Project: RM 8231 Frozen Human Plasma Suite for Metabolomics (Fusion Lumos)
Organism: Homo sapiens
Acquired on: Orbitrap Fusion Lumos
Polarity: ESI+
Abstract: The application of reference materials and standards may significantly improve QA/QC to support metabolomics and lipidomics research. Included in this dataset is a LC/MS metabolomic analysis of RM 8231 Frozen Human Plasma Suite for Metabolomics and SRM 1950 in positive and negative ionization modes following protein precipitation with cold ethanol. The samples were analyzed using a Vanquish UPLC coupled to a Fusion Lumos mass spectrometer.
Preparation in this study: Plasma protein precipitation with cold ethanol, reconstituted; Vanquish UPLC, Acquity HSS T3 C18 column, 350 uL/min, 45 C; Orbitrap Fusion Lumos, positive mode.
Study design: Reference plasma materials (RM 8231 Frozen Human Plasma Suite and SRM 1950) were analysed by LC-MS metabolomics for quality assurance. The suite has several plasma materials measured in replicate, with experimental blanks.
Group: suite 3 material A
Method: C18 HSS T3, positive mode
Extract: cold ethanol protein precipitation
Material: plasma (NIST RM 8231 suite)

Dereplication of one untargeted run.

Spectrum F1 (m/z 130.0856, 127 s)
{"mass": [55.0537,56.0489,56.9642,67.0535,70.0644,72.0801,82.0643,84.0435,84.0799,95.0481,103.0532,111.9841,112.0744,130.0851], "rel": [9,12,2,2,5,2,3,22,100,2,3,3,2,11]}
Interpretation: Fragment formulas: 84.0799 C5H10N+, 84.0435 C4H6NO+, 70.0644 C4H8N+, 56.0489 C3H6N+, 55.0537 C4H7+. Composition C6H12NO2+; not identified further. Confidence 1.00.

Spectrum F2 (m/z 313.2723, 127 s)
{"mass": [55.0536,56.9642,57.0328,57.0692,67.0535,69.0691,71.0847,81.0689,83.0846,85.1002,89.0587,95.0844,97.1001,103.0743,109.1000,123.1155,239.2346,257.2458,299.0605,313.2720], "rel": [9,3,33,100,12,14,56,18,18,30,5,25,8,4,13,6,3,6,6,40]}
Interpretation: Fragments: 71.0847 C5H11+, 57.0692 C4H9+. Lipid MG 16:0 (C19H38O4, [M+H-H2O]+); chains and positions are not fixed. Confidence 0.92.

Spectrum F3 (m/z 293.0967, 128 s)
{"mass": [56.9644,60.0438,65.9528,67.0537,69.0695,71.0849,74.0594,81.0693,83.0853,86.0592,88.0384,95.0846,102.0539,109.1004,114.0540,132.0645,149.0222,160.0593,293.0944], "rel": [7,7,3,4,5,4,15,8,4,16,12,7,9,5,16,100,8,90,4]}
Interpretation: Fragments: 160.0593 C6H10NO4+, 132.0645 C5H10NO3+, 114.0540 C5H8NO2+, 88.0384 C3H6NO2+, 86.0592 C4H8NO+, 74.0594 C3H8NO+. C10H16N2O8, seen as [M+H]+. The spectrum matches EDTA, O=C(O)CN(CCN(CC(=O)O)CC(=O)O)CC(=O)O (MSI level 2). (Organic acids and derivatives / Carboxylic acids and derivatives)

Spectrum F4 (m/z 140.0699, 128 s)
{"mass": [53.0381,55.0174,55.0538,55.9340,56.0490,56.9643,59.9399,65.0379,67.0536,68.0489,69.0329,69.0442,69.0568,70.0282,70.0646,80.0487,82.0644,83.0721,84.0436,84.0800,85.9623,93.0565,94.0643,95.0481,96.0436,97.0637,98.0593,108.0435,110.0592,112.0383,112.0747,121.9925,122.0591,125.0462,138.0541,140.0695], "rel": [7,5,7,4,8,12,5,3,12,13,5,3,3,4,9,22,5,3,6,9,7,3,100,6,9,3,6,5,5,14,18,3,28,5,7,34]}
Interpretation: Main product ions: 122.0591 C7H8NO+, 94.0643 C6H8N+. Composition C7H10NO2+; not identified further. Confidence 1.00.
Chance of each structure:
- deferiprone, Cc1c(O)c(=O)ccn1C as [M+H]+ 7%
- 5-(hydroxymethyl)-1-methylpyrrole-2-carbaldehyde, Cn1c(C=O)ccc1CO as [M+H]+ 6%
- 1,4-dimethylpyridin-1-ium-2,3-diol, Cc1cc[n+](C)c(O)c1O as [M+H]+ 3%
- other 84%

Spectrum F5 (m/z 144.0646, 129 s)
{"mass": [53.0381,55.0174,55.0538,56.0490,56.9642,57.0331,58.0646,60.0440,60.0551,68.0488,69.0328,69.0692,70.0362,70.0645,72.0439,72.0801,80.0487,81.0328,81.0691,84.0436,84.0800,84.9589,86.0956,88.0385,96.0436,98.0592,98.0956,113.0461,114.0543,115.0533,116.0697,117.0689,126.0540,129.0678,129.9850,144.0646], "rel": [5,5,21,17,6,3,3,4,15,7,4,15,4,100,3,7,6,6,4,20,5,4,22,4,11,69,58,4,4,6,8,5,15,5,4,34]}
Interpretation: Composition C6H10NO3+; not identified further. Confidence 0.95.

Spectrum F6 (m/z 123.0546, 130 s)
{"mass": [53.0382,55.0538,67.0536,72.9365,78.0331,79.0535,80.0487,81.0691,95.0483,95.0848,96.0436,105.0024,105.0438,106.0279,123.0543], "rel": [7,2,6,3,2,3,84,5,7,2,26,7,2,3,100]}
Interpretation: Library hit: Nicotinamide; C6H6N2O; [M+H]+; NC(=O)c1cccnc1. Ambiguous: Isonicotinamide (NC(=O)c1ccncc1) fits too. Belongs to Organoheterocyclic compounds > Pyridines and derivatives.

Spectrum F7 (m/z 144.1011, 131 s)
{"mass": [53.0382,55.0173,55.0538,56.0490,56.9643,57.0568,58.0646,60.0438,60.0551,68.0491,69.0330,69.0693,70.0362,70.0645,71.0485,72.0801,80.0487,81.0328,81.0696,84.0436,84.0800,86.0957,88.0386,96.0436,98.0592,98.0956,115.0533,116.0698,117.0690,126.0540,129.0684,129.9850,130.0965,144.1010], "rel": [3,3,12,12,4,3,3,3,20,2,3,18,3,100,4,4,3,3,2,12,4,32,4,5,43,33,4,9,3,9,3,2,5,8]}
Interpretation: Fragment formulas: 98.0956 C6H12N+, 98.0592 C5H8NO+, 86.0957 C5H12N+, 70.0645 C4H8N+. Composition C7H14NO2+; not identified further. Confidence 0.99.

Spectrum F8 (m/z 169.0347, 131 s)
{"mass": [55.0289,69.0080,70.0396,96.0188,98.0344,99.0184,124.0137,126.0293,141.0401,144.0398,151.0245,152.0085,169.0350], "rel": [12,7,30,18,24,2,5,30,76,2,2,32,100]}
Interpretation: Level 2: Uric acid | C5H4N4O3 | [M+H]+ | O=c1[nH]c(=O)c2[nH]c(=O)[nH]c2[nH]1. Class: Organoheterocyclic compounds / Imidazopyrimidines.

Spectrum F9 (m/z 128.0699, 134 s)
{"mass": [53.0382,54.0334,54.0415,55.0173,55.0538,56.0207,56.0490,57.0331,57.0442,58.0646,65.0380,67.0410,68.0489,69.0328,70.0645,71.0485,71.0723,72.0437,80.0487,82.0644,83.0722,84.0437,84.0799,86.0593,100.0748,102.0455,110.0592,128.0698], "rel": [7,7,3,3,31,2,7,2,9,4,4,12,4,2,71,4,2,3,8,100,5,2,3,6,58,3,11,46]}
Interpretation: Composition C6H10NO2+; not identified further. Confidence 0.99.

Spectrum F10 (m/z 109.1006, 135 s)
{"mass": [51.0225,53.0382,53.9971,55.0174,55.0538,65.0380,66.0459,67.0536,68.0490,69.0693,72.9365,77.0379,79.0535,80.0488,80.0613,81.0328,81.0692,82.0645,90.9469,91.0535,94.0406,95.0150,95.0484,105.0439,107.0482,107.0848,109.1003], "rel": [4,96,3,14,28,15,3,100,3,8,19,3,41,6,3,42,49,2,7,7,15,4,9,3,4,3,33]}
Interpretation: Composition C8H13+; not identified further. Confidence 1.00.

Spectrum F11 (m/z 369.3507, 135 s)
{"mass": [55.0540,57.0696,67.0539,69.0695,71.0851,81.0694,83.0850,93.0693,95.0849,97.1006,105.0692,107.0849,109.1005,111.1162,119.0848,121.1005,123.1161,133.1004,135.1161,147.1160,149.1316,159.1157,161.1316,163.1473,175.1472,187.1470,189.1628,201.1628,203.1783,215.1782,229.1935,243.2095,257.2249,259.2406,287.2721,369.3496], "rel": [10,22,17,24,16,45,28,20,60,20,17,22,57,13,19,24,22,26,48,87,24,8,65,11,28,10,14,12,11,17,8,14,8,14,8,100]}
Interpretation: Composition C27H45+; not identified further. Likely class: Steroids and steroid derivatives. Confidence 1.00.

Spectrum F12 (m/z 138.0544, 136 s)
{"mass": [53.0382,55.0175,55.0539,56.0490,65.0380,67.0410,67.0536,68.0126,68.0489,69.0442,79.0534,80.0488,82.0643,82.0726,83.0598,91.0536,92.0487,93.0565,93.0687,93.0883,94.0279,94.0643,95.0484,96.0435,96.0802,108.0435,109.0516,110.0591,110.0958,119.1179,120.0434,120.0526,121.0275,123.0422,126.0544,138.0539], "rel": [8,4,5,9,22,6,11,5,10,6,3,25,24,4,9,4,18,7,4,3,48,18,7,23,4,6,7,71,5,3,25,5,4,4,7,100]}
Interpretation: Main product ions: 110.0591 C6H8NO+, 94.0279 C5H4NO+, 80.0488 C5H6N+. Composition C7H8NO2+; not identified further. Confidence 0.99.

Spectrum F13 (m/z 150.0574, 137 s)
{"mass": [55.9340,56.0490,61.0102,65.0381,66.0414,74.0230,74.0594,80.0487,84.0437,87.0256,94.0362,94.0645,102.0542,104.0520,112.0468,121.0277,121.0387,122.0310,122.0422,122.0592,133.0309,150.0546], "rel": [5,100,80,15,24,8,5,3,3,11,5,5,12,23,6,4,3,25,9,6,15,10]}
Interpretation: C5H11NO2S, [M+H]+: Methionine or an isomer (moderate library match). CSCCC(N)C(=O)O. Class: Organic acids and derivatives / Carboxylic acids and derivatives.

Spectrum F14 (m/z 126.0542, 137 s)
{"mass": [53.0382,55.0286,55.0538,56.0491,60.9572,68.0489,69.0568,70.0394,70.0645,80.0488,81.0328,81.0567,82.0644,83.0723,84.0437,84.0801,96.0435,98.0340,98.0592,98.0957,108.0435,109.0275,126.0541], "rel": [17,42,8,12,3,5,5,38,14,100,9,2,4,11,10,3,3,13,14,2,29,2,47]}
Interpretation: Ion C6H8NO2+, likely [M+H]+ of C6H7NO2; structure open. Confidence 0.90.
Chance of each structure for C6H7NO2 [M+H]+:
- 4-Aminocatechol, Nc1ccc(O)c(O)c1 32%
- 3-aminobenzene-1,2-diol, Nc1cccc(O)c1O 7%
- 3,6-Dihydronicotinic acid, O=C(O)C1C=CCN=C1 3%
- other 58%

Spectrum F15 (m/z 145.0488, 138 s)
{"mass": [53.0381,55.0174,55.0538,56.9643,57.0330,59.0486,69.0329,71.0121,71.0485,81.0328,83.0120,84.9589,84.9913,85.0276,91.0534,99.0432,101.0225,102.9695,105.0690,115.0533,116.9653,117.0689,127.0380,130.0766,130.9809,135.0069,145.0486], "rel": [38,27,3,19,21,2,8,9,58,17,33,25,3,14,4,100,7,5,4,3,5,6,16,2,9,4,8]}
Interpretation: Composition C6H9O4+; not identified further. May be an in-source fragment. Confidence 1.00.

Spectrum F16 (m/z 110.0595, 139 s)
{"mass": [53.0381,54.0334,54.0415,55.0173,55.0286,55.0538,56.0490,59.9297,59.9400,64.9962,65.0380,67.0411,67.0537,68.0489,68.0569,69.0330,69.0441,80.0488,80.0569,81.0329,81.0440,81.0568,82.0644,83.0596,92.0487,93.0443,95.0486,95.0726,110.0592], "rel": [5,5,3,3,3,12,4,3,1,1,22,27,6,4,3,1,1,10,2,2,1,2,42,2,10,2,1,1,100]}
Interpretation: Composition C6H8NO+; not identified further. Confidence 1.00.

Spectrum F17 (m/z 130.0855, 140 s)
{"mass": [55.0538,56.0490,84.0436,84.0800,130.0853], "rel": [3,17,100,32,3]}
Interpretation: Ion C6H12NO2+, likely [M+H]+ of C6H11NO2; structure open. Confidence 0.91.

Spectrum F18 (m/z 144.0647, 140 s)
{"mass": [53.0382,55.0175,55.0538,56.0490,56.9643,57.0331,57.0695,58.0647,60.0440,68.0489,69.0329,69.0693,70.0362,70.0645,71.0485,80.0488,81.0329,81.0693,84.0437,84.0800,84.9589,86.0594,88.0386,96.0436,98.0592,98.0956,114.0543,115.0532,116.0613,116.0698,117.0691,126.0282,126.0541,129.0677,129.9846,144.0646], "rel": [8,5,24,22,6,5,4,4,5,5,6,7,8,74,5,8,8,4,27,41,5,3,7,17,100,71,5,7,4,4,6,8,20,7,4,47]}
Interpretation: Composition C6H10NO3+; not identified further. Confidence 0.95.
